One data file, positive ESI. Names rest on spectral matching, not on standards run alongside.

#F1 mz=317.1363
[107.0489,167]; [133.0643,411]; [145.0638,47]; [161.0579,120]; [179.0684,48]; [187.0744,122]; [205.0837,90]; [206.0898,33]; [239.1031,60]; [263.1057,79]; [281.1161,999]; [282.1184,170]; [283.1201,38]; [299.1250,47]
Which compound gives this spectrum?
C18H21O5+; most likely C18H20O5 as [M+H]+. No structure assigned. RT = 3.3 min.
Peaks:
- 107.0489: C7H7O+
- 133.0643: C9H9O+ (C9H12O4 lost)
- 145.0638: C10H9O+ (C8H12O4 lost)
- 161.0579: C10H9O2+ (C8H12O3 lost)
- 179.0684: C10H11O3+ (C8H10O2 lost)
- 187.0744: C12H11O2+ (C6H10O3 lost)
- 205.0837: C12H13O3+ (C6H8O2 lost)
- 239.1031: C16H15O2+ (C2H6O3 lost)
- 263.1057: C18H15O2+ (3 H2O lost)
- 281.1161: C18H17O3+ (2 H2O lost)
- 299.1250: C18H19O4+ (H2O lost)

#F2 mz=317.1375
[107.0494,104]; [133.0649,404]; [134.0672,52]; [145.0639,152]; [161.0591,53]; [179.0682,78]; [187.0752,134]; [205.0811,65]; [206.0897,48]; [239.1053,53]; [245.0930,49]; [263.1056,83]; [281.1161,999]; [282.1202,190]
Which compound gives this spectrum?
C18H21O5+; most likely C18H20O5 as [M+H]+. No structure assigned. RT = 3.4 min.
Peaks:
- 107.0494: C7H7O+
- 133.0649: C9H9O+ (C9H12O4 lost)
- 145.0639: C10H9O+ (C8H12O4 lost)
- 161.0591: C10H9O2+ (C8H12O3 lost)
- 179.0682: C10H11O3+ (C8H10O2 lost)
- 187.0752: C12H11O2+ (C6H10O3 lost)
- 239.1053: C16H15O2+ (C2H6O3 lost)
- 245.0930: C18H13O+ (H8O4 lost)
- 263.1056: C18H15O2+ (3 H2O lost)
- 281.1161: C18H17O3+ (2 H2O lost)

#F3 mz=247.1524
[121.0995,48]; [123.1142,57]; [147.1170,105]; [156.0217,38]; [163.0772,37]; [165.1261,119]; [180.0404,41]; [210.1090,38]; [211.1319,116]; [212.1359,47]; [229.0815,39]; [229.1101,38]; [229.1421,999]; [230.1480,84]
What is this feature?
C12H23O5+; most likely C12H22O5 as [M+H]+. No structure assigned. RT = 3.5 min.
Peaks:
- 121.0995: C9H13+ (C3H10O5 lost)
- 147.1170: C11H15+ (CH8O5 lost)
- 165.1261: C11H17O+ (CH6O4 lost)
- 211.1319: C12H19O3+ (2 H2O lost)
- 229.1421: C12H21O4+ (H2O lost)
Structure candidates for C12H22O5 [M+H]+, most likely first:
- 3-hydroxydodecanedioic acid, O=C(O)CCCCCCCCC(O)CC(=O)O, p=30%
- 6-hydroxydodecanedioic acid, O=C(O)CCCCCC(O)CCCCC(=O)O, p=5%
- 5-hydroxydodecanedioic acid, O=C(O)CCCCCCC(O)CCCC(=O)O, p=5%
- 4-hydroxydodecanedioic acid, O=C(O)CCCCCCCC(O)CCC(=O)O (in silico), p=5%
- none of these, p=55%

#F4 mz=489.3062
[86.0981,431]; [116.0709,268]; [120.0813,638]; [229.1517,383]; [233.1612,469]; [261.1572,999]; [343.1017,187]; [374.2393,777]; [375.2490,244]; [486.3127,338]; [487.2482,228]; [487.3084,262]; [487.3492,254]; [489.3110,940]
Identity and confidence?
Unknown. RT = 3.8 min

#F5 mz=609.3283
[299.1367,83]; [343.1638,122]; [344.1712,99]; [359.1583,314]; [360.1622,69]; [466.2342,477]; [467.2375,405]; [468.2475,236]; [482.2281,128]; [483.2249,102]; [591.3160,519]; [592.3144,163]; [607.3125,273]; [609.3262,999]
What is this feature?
C33H45N4O7+; most likely C33H44N4O7 as [M+H]+. No structure assigned. Likely class: Tetrapyrroles and derivatives. RT = 3.9 min.
Peaks:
- 467.2375: C28H35O6+ (C5H10N4O lost)
- 591.3160: C33H43N4O6+ (H2O lost)
- 609.3262: C33H45N4O7+ (precursor)

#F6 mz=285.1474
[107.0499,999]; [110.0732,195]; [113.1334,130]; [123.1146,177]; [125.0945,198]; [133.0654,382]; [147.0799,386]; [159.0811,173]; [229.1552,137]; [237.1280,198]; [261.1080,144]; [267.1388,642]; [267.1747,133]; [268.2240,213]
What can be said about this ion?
Composition C18H21O3+; not identified further. RT = 3.9 min.
Peaks:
- 107.0499: C7H7O+ (C11H14O2 lost)
- 123.1146: C9H15+ (C9H6O3 lost)
- 125.0945: C8H13O+ (C10H8O2 lost)
- 133.0654: C9H9O+ (C9H12O2 lost)
- 147.0799: C10H11O+ (C8H10O2 lost)
- 159.0811: C11H11O+ (C7H10O2 lost)
- 229.1552: C16H21O+ (C2O2 lost)
- 237.1280: C17H17O+ (CH4O2 lost)
- 267.1388: C18H19O2+ (H2O lost)

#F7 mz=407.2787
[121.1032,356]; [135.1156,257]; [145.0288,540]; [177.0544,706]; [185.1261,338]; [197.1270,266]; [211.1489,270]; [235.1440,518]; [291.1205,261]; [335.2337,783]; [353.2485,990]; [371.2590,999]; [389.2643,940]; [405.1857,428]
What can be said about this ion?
Composition C24H39O5+; not identified further. RT = 4.0 min.
Peaks:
- 135.1156: C10H15+
- 145.0288: C9H5O2+
- 177.0544: C10H9O3+
- 211.1489: C16H19+ (C8H20O5 lost)
- 335.2337: C24H31O+ (H8O4 lost)
- 353.2485: C24H33O2+ (3 H2O lost)
- 371.2590: C24H35O3+ (2 H2O lost)
- 389.2643: C24H37O4+ (H2O lost)

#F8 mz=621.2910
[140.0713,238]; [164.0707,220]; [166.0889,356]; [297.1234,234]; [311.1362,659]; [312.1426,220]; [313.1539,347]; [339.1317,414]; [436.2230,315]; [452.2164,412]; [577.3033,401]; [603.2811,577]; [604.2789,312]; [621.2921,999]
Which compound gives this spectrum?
C33H41N4O8+; most likely C33H40N4O8 as [M+H]+. No structure assigned. Likely class: Tetrapyrroles and derivatives. RT = 4.1 min.
Peaks:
- 140.0713: C7H10NO2+
- 164.0707: C9H10NO2+
- 312.1426: C15H22NO6+
- 577.3033: C32H41N4O6+ (CO2 lost)
- 603.2811: C33H39N4O7+ (H2O lost)

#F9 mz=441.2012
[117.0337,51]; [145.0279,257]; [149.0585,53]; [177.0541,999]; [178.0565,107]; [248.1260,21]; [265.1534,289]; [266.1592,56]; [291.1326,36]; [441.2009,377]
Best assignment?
Diferuloyl putrescine, C24H28N2O6, [M+H]+, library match (level 2). SMILES COc1cc(C=CC(=O)NCCCCNC(=O)C=Cc2ccc(O)c(OC)c2)ccc1O. RT = 4.1 min.
Peaks:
- 117.0337: C8H5O+
- 145.0279: C9H5O2+
- 149.0585: C9H9O2+ (*C=Cc1ccc(O)c(OC)c1)
- 177.0541: C10H9O3+ feruloyl acylium
- 248.1260: C14H18NO3+ (*CCCCNC(=O)C=Cc1ccc(O)c(OC)c1)
- 265.1534: C14H21N2O3+ (*NCCCCNC(=O)C=Cc1ccc(O)c(OC)c1)
- 441.2009: C24H29N2O6+ (precursor)

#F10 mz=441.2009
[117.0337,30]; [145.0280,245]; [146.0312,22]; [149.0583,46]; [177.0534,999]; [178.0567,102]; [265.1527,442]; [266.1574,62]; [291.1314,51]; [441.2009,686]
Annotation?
Level 2: Diferuloyl putrescine | C24H28N2O6 | [M+H]+ | COc1cc(C=CC(=O)NCCCCNC(=O)C=Cc2ccc(O)c(OC)c2)ccc1O. RT = 4.1 min.
Peaks:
- 117.0337: C8H5O+
- 145.0280: C9H5O2+
- 149.0583: C9H9O2+ (*C=Cc1ccc(O)c(OC)c1)
- 177.0534: C10H9O3+ feruloyl acylium
- 265.1527: C14H21N2O3+ (*NCCCCNC(=O)C=Cc1ccc(O)c(OC)c1)
- 441.2009: C24H29N2O6+ (precursor)

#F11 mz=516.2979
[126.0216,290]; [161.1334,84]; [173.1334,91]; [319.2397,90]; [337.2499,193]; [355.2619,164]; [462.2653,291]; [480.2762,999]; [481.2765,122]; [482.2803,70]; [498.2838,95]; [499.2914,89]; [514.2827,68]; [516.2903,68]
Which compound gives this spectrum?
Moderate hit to taurohyocholic acid, CC(CCC(=O)NCCS(=O)(=O)O)C1CCC2C3C(O)C(O)C4CC(O)CCC4(C)C3CCC12C; C26H45NO7S as [M+H]+. The formula is firmer than the structure. RT = 4.1 min.
Peaks:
- 126.0216: C2H8NO3S+
- 319.2397: C24H31+ (C2H15NO7S lost)
- 337.2499: C24H33O+ (C2H13NO6S lost)
- 462.2653: C26H40NO4S+ (3 H2O lost)
- 480.2762: C26H42NO5S+ (2 H2O lost)
- 498.2838: C26H44NO6S+ (H2O lost)
- 516.2903: C26H46NO7S+ (precursor)

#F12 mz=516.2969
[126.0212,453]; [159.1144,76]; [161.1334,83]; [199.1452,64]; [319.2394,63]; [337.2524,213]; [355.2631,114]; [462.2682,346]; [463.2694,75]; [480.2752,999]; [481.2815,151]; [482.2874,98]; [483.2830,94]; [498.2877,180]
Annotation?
[M+H]+ of C26H45NO7S. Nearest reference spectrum taurohyocholic acid, CC(CCC(=O)NCCS(=O)(=O)O)C1CCC2C3C(O)C(O)C4CC(O)CCC4(C)C3CCC12C; the fit is partial, so an isomer is as likely. RT = 4.2 min.
Peaks:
- 126.0212: C2H8NO3S+
- 319.2394: C24H31+ (C2H15NO7S lost)
- 462.2682: C26H40NO4S+ (3 H2O lost)
- 480.2752: C26H42NO5S+ (2 H2O lost)
- 498.2877: C26H44NO6S+ (H2O lost)

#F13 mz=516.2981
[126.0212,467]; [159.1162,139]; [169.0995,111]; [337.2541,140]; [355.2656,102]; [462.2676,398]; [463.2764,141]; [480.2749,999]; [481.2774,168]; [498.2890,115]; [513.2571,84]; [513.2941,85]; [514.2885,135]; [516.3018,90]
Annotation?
C26H45NO7S, [M+H]+: taurohyocholic acid or an isomer (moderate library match). CC(CCC(=O)NCCS(=O)(=O)O)C1CCC2C3C(O)C(O)C4CC(O)CCC4(C)C3CCC12C. RT = 4.2 min.
Peaks:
- 126.0212: C2H8NO3S+
- 355.2656: C21H39O2S+ (C5H7NO5 lost)
- 462.2676: C26H40NO4S+ (3 H2O lost)
- 480.2749: C26H42NO5S+ (2 H2O lost)
- 498.2890: C26H44NO6S+ (H2O lost)
- 516.3018: C26H46NO7S+ (precursor)

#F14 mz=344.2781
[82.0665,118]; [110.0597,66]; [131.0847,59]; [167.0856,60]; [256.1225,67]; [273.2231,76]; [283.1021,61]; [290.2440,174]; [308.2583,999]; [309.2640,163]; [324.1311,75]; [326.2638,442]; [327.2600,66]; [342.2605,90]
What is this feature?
Ion formula probably C19H38NO4+. RT = 4.2 min.
Peaks:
- 82.0665: C5H8N+
- 110.0597: C6H8NO+
- 131.0847: C10H11+
- 308.2583: C19H34NO2+ (2 H2O lost)
- 326.2638: C19H36NO3+ (H2O lost)

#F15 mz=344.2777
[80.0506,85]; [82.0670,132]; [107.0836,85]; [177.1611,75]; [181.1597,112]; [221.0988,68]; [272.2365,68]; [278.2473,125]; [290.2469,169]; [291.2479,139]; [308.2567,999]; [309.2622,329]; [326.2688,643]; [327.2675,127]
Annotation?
Composition C19H38NO4+; not identified further. RT = 4.3 min.
Peaks:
- 80.0506: C5H6N+
- 107.0836: C8H11+
- 177.1611: C13H21+ (C6H17NO4 lost)
- 181.1597: C12H21O+ (C7H17NO3 lost)
- 272.2365: C19H30N+ (H8O4 lost)
- 278.2473: C18H32NO+ (CH6O3 lost)
- 290.2469: C19H32NO+ (3 H2O lost)
- 308.2567: C19H34NO2+ (2 H2O lost)
- 326.2688: C19H36NO3+ (H2O lost)

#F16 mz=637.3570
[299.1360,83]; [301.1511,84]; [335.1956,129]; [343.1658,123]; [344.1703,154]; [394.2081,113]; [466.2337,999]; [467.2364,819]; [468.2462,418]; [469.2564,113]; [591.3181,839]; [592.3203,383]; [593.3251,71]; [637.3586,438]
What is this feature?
No confident match or formula. RT = 4.3 min

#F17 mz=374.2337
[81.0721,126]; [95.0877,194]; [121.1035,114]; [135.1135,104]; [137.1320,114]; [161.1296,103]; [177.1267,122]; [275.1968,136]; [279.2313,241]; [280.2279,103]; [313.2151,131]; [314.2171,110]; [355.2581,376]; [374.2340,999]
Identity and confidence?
Unknown. RT = 4.3 min

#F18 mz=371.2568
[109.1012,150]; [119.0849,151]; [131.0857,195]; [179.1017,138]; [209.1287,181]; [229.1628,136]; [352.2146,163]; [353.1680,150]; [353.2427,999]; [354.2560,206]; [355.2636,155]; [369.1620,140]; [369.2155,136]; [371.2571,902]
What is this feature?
Composition C24H35O3+; not identified further. RT = 4.4 min.
Peaks:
- 109.1012: C8H13+
- 119.0849: C9H11+
- 131.0857: C10H11+
- 353.2427: C24H33O2+ (H2O lost)
- 371.2571: C24H35O3+ (precursor)

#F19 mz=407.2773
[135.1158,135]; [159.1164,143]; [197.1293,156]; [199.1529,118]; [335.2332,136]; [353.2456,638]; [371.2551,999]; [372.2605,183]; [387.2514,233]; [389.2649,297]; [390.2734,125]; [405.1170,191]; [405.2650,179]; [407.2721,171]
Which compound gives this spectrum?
Composition C24H39O5+; not identified further. Likely class: Steroids and steroid derivatives. RT = 4.4 min.
Peaks:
- 135.1158: C10H15+
- 159.1164: C12H15+
- 197.1293: C15H17+
- 335.2332: C24H31O+ (H8O4 lost)
- 353.2456: C24H33O2+ (3 H2O lost)
- 371.2551: C24H35O3+ (2 H2O lost)
- 389.2649: C24H37O4+ (H2O lost)

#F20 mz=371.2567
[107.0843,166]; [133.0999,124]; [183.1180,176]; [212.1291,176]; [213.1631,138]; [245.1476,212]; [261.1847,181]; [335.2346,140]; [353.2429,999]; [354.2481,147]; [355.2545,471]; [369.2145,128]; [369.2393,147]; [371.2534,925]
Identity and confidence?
Composition C24H35O3+; not identified further. RT = 4.4 min.
Peaks:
- 107.0843: C8H11+
- 133.0999: C10H13+
- 183.1180: C14H15+ (C10H20O3 lost)
- 213.1631: C16H21+ (C8H14O3 lost)
- 261.1847: C17H25O2+ (C7H10O lost)
- 335.2346: C24H31O+ (2 H2O lost)
- 353.2429: C24H33O2+ (H2O lost)
- 371.2534: C24H35O3+ (precursor)

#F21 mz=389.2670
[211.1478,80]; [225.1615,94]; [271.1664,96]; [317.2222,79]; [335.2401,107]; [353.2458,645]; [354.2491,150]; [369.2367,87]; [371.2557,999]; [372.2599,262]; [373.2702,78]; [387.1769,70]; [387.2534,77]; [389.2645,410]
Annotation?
Composition C24H37O4+; not identified further. RT = 4.4 min.
Peaks:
- 211.1478: C16H19+ (C8H18O4 lost)
- 225.1615: C17H21+ (C7H16O4 lost)
- 271.1664: C18H23O2+ (C6H14O2 lost)
- 317.2222: C24H29+ (H8O4 lost)
- 353.2458: C24H33O2+ (2 H2O lost)
- 371.2557: C24H35O3+ (H2O lost)
- 389.2645: C24H37O4+ (precursor)

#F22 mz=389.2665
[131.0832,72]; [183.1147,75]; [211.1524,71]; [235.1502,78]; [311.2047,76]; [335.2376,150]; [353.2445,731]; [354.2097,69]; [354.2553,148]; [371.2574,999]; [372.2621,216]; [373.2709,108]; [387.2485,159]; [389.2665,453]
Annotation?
Composition C24H37O4+; not identified further. RT = 4.4 min.
Peaks:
- 131.0832: C10H11+
- 183.1147: C14H15+
- 335.2376: C24H31O+ (3 H2O lost)
- 353.2445: C24H33O2+ (2 H2O lost)
- 371.2574: C24H35O3+ (H2O lost)
- 389.2665: C24H37O4+ (precursor)
Structure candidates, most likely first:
- 3beta-Hydroxy-11-oxo-5beta-chol-8-en-24-oic Acid, CC(CCC(=O)O)C1CCC2C3=C(C(=O)CC21C)C1(C)CCC(O)CC1CC3 as [M+H]+, p=4%
- 3,12-Diketocholanic acid, CC(CCC(=O)O)C1CCC2C3CCC4CC(=O)CCC4(C)C3CC(=O)C12C as [M+H]+, p=4%
- 3beta,7alpha,12alpha-Trihydroxychol-5-en-24-oic Acid, CC(CCC(=O)O)C1CCC2C3C(O)C=C4CC(O)CCC4(C)C3CC(O)C12C as [M+H-H2O]+, p=3%
- none of these, p=89%

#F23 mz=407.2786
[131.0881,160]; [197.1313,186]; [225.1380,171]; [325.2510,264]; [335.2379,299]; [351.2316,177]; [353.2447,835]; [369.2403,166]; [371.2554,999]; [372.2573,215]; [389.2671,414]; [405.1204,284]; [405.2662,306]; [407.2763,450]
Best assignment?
Composition C24H39O5+; not identified further. RT = 4.4 min.
Peaks:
- 197.1313: C15H17+
- 325.2510: C23H33O+ (CH6O4 lost)
- 335.2379: C24H31O+ (H8O4 lost)
- 353.2447: C24H33O2+ (3 H2O lost)
- 371.2554: C24H35O3+ (2 H2O lost)
- 389.2671: C24H37O4+ (H2O lost)
- 407.2763: C24H39O5+ (precursor)

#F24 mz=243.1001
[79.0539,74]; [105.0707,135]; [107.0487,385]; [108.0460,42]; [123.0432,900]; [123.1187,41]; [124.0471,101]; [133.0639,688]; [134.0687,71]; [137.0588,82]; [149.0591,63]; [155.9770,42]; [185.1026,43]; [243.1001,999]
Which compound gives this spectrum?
Level 3: C15H14O3 | [M+H]+ | Equol or isomer | Oc1ccc(C2COc3cc(O)ccc3C2)cc1. RT = 4.5 min.
Peaks:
- 79.0539: C6H7+ (C9H8O3 lost)
- 105.0707: C8H9+ (C7H6O3 lost)
- 107.0487: C7H7O+ (C8H8O2 lost)
- 123.0432: C7H7O2+ (C8H8O lost)
- 133.0639: C9H9O+ (C6H6O2 lost)
- 137.0588: C8H9O2+ (C7H6O lost)
- 149.0591: C9H9O2+ (C6H6O lost)
- 243.1001: C15H15O3+ (precursor)

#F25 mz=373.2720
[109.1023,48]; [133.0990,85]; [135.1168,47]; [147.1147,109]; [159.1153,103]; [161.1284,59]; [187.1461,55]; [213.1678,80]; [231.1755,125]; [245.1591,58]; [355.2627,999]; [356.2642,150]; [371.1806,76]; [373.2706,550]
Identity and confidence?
Composition C24H37O3+; not identified further. Likely class: Steroids and steroid derivatives. RT = 4.6 min.
Peaks:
- 109.1023: C8H13+
- 133.0990: C10H13+
- 135.1168: C10H15+
- 147.1147: C11H15+
- 159.1153: C12H15+
- 187.1461: C14H19+ (C10H18O3 lost)
- 231.1755: C16H23O+ (C8H14O2 lost)
- 355.2627: C24H35O2+ (H2O lost)
- 373.2706: C24H37O3+ (precursor)

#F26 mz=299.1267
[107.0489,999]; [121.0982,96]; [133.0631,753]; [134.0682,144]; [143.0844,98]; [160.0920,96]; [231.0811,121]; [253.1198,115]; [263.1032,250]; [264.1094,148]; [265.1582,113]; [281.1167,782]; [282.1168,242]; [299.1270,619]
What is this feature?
Formula C18H18O4, ion [M+H]+. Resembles Enterolactone (O=C1OCC(Cc2cccc(O)c2)C1Cc1cccc(O)c1) but not peak for peak; possibly an isomer. RT = 4.7 min.
Peaks:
- 107.0489: C7H7O+ (C11H12O3 lost)
- 133.0631: C9H9O+ (C9H10O3 lost)
- 253.1198: C17H17O2+ (CH2O2 lost)
- 263.1032: C18H15O2+ (2 H2O lost)
- 281.1167: C18H17O3+ (H2O lost)
- 299.1270: C18H19O4+ (precursor)

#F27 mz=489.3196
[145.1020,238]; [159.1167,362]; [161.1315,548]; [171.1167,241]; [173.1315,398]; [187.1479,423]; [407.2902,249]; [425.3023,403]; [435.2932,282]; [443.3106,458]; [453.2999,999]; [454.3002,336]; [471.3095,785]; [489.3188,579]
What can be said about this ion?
Composition C29H45O6+; not identified further. RT = 4.7 min.
Peaks:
- 145.1020: C11H13+
- 159.1167: C12H15+
- 161.1315: C12H17+
- 171.1167: C13H15+
- 173.1315: C13H17+
- 187.1479: C14H19+
- 407.2902: C28H39O2+ (CH6O4 lost)
- 425.3023: C28H41O3+ (CH2O2 + H2O lost)
- 443.3106: C28H43O4+ (CH2O2 lost)
- 453.2999: C29H41O4+ (2 H2O lost)
- 471.3095: C29H43O5+ (H2O lost)
- 489.3188: C29H45O6+ (precursor)
Structure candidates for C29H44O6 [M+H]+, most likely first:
- CC1(C)CCC2(C(=O)O)CCC3=C(CCC4C3(C)CCC3C4(C)CC(O)C(O)C3(C)C(=O)O)C2C1, p=12%
- none of these, p=88%

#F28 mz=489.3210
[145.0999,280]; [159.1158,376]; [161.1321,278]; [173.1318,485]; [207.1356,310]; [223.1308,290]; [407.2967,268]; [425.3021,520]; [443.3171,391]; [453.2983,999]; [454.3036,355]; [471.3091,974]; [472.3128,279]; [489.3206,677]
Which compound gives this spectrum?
Composition C29H45O6+; not identified further. RT = 4.7 min.
Peaks:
- 145.0999: C11H13+
- 159.1158: C12H15+
- 161.1321: C12H17+
- 173.1318: C13H17+
- 207.1356: C13H19O2+
- 223.1308: C13H19O3+
- 407.2967: C28H39O2+ (CH6O4 lost)
- 425.3021: C28H41O3+ (CH2O2 + H2O lost)
- 443.3171: C28H43O4+ (CH2O2 lost)
- 453.2983: C29H41O4+ (2 H2O lost)
- 471.3091: C29H43O5+ (H2O lost)
- 489.3206: C29H45O6+ (precursor)
Structure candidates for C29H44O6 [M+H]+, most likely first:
- CC1(C)CCC2(C(=O)O)CCC3=C(CCC4C3(C)CCC3C4(C)CC(O)C(O)C3(C)C(=O)O)C2C1, p=12%
- none of these, p=88%

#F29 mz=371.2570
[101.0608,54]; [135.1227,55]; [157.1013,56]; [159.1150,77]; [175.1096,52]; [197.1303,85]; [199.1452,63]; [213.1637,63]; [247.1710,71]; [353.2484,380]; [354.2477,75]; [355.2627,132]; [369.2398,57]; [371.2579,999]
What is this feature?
Composition C24H35O3+; not identified further. RT = 4.7 min.
Peaks:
- 101.0608: C5H9O2+
- 157.1013: C12H13+
- 159.1150: C12H15+
- 175.1096: C12H15O+ (C12H20O2 lost)
- 197.1303: C15H17+ (C9H18O3 lost)
- 199.1452: C15H19+ (C9H16O3 lost)
- 213.1637: C16H21+ (C8H14O3 lost)
- 353.2484: C24H33O2+ (H2O lost)
- 371.2579: C24H35O3+ (precursor)

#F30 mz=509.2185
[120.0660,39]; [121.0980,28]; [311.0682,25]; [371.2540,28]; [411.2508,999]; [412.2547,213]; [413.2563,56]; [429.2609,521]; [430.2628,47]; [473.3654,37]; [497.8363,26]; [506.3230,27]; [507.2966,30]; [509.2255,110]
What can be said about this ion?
C24H38NaO8S+; most likely C24H38O8S as [M+Na]+. No structure assigned. RT = 4.8 min.
Peaks:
- 411.2508: C24H36NaO4+ (H2O4S lost)
- 429.2609: C24H38NaO5+ (SO3 lost)
Structure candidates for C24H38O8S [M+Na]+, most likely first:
- CC(CCC(=O)O)C1CCC2C3C(O)CC4CC(OS(=O)(=O)O)CCC4(C)C3CC(=O)C12C (in silico), p=13%
- CC(CCC(=O)O)C1CCC2C3C(OS(=O)(=O)O)CC4CC(=O)CCC4(C)C3CC(O)C12C, p=13%
- CC(CCC(=O)O)C1CCC2C3C(=O)CC4CC(O)CCC4(C)C3CC(OS(=O)(=O)O)C12C (in silico), p=3%
- none of these, p=71%

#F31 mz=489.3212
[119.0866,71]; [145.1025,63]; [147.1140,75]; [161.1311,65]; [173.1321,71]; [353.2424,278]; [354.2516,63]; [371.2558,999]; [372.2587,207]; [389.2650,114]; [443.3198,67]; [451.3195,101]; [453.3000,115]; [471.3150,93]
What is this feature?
Composition C29H45O6+; not identified further. RT = 4.8 min.
Peaks:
- 119.0866: C9H11+
- 161.1311: C12H17+
- 173.1321: C13H17+
- 353.2424: C24H33O2+ (C5H12O4 lost)
- 371.2558: C24H35O3+ (C5H10O3 lost)
- 389.2650: C24H37O4+ (C5H8O2 lost)
- 453.3000: C29H41O4+ (2 H2O lost)

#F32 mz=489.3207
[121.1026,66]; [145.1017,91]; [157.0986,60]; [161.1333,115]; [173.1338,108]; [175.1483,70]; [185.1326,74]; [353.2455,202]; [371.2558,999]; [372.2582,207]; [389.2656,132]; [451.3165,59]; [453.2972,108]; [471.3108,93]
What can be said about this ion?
Composition C29H45O6+; not identified further. RT = 4.8 min.
Peaks:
- 145.1017: C11H13+
- 157.0986: C12H13+
- 161.1333: C12H17+
- 175.1483: C13H19+
- 185.1326: C14H17+
- 353.2455: C24H33O2+ (C5H12O4 lost)
- 371.2558: C24H35O3+ (C5H10O3 lost)
- 389.2656: C24H37O4+ (C5H8O2 lost)
- 453.2972: C29H41O4+ (2 H2O lost)
- 471.3108: C29H43O5+ (H2O lost)

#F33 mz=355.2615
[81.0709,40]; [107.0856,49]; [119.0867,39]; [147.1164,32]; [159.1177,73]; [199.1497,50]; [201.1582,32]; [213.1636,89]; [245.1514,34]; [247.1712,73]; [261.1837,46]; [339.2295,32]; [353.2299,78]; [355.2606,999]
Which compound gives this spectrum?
Composition C24H35O2+; not identified further. RT = 4.9 min.
Peaks:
- 81.0709: C6H9+
- 107.0856: C8H11+
- 119.0867: C9H11+
- 147.1164: C11H15+
- 159.1177: C12H15+ (C12H20O2 lost)
- 213.1636: C16H21+ (C8H14O2 lost)
- 245.1514: C16H21O2+ (C8H14 lost)
- 261.1837: C17H25O2+ (C7H10 lost)
- 339.2295: C23H31O2+ (CH4 lost)
- 355.2606: C24H35O2+ (precursor)

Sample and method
Organism or sample type: Mus musculus
Mass spectrometer: maXis
Preparation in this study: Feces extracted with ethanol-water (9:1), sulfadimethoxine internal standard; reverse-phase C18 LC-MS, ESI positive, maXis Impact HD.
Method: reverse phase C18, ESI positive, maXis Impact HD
Strain: C57Bl/6
Antibiotics: none
Time: 2 months
Treatment: normal chow diet
Material: feces
Extract: ethanol-water (9:1)
Data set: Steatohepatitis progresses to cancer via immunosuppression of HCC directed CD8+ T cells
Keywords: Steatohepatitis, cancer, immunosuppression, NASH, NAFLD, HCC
